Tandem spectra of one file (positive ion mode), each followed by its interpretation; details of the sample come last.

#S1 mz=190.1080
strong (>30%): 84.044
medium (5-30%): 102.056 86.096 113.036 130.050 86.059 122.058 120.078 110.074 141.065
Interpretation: Ion formula C8H16NO4+; adduct and structure open. Likely class: Carboxylic acids and derivatives. Confidence 1.00. Observed at 76 s.
Peaks: 130.050 = C5H8NO3+ (loss of C3H8O); 102.056 = C4H8NO2+ (loss of C4H8O2); 86.096 = C5H12N+; 86.059 = C4H8NO+; 84.044 = C4H6NO+

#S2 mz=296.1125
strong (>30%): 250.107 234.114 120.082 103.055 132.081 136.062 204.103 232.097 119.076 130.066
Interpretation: C14H18NO6+; most likely C14H17NO6 as [M+H]+. No structure assigned. Confidence 0.86. Observed at 80 s.
Peaks: 250.107 = C13H16NO4+ (loss of CH2O2); 234.114 = C13H16NO3+ (loss of CH2O3); 232.097 = C13H14NO3+ (loss of CH2O2 + H2O); 204.103 = C12H14NO2+ (loss of C2H4O4); 132.081 = C9H10N+; 130.066 = C9H8N+; 120.082 = C8H10N+; 103.055 = C8H7+
Structure candidates for C14H17NO6 [M+H]+, most likely first: 2-[[(1R)-1-carboxy-2-phenylethyl]amino]pentanedioic acid, O=C(O)CCC(NC(Cc1ccccc1)C(=O)O)C(=O)O 0.19; other 0.81

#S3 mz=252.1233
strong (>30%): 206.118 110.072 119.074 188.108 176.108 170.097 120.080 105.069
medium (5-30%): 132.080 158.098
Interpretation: C13H18NO4+; most likely C13H17NO4 as [M+H]+. No structure assigned. Likely class: Carboxylic acids and derivatives. Confidence 0.95. Observed at 86 s.
Peaks: 206.118 = C12H16NO2+ (loss of CH2O2); 188.108 = C12H14NO+ (loss of CH2O2 + H2O); 176.108 = C11H14NO+ (loss of C2H4O3); 170.097 = C12H12N+ (loss of CH6O4); 132.080 = C9H10N+; 119.074 = C8H9N+•; 105.069 = C8H9+
Structure candidates for C13H17NO4 [M+H]+, most likely first: O=C(O)C1CC(O)CN1CC(O)c1ccccc1 0.07; O=C(O)C(Cc1ccccc1)NCC(O)C1CO1 (in silico) 0.03; other 0.90

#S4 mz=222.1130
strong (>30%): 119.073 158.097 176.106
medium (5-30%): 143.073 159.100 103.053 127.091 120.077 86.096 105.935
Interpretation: C12H16NO3+; most likely C12H15NO3 as [M+H]+. No structure assigned. Confidence 0.97. Observed at 97 s.
Peaks: 158.097 = C11H12N+ (loss of CH2O2 + H2O); 143.073 = C10H9N+•; 119.073 = C8H9N+•; 86.096 = C5H12N+
Structure candidates for C12H15NO3 [M+H]+, most likely first: 2-(2,6-diethylanilino)-2-oxoacetic acid, CCc1cccc(CC)c1NC(=O)C(=O)O 0.39; 2-(3-morpholin-4-ylphenyl)acetic acid, O=C(O)Cc1cccc(N2CCOCC2)c1 0.03; other 0.58

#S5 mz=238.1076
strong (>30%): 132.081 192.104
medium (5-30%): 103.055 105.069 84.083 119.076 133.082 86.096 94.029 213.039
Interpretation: C12H16NO4+; most likely C12H15NO4 as [M+H]+. No structure assigned. Likely class: Carboxylic acids and derivatives. Confidence 0.93. Observed at 128 s.
Peaks: 132.081 = C9H10N+; 105.069 = C8H9+; 103.055 = C8H7+; 94.029 = C5H4NO+; 86.096 = C5H12N+

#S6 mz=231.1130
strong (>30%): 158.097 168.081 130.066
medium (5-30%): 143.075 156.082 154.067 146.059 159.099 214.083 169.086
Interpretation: [M+H]+ of C13H14N2O2. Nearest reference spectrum Tetrahydroharman-3-carboxylic acid, CC1NC(C(=O)O)Cc2c1[nH]c1ccccc21; the fit is partial, so an isomer is as likely. Belongs to Harmala alkaloids. Observed at 147 s.
Peaks: 168.081 = C12H10N+ (loss of CH5NO2); 158.097 = C11H12N+ (loss of C2H3NO2); 156.082 = C11H10N+ (loss of C2H5NO2); 146.059 = C9H8NO+ (loss of C4H7NO); 130.066 = C9H8N+

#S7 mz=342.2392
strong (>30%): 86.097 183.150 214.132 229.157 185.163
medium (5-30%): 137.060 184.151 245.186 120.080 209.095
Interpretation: C17H32N3O4+; most likely C17H31N3O4 as [M+H]+. No structure assigned. Confidence 0.99. Observed at 155 s.
Peaks: 245.186 = C12H25N2O3+ (loss of C5H7NO); 229.157 = C14H19N3+•; 183.150 = C10H19N2O+; 137.060 = C8H9O2+; 120.080 = C8H10N+; 86.097 = C5H12N+
Structure candidates for C17H31N3O4 [M+H]+, most likely first: Pro-Ile-Ile, CCC(C)C(NC(=O)C(NC(=O)C1CCCN1)C(C)CC)C(=O)O 0.30; Pro-Leu-Ile, CCC(C)C(NC(=O)C(CC(C)C)NC(=O)C1CCCN1)C(=O)O 0.06; other 0.64

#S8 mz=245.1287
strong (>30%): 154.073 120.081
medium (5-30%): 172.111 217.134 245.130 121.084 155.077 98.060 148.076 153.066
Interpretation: Ion formula C14H17N2O2+; adduct and structure open. Likely class: Carboxylic acids and derivatives. Confidence 1.00. Observed at 163 s.
Peaks: 245.130 = precursor; 217.134 = C13H17N2O+ (loss of CO); 172.111 = C12H14N+ (loss of C2H3NO2); 154.073 = C7H10N2O2+•; 153.066 = C7H9N2O2+ (loss of C7H8); 148.076 = C9H10NO+ (loss of C5H7NO); 120.081 = C8H10N+; 98.060 = C5H8NO+

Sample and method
Source given for the study: multiple bacteria species
Mass spectrometer: maXis
Preparation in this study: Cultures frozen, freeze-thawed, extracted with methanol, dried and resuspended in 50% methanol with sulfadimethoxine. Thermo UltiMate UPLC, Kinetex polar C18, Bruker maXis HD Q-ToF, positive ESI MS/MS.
Medium: fecal culture medium with bile salts
Time: 72 h anaerobic incubation
Extract: methanol
Method: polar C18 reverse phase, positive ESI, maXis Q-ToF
Material: bacterial culture
Strain: Propionibacterium sp. 5_U_42FAA
Dataset: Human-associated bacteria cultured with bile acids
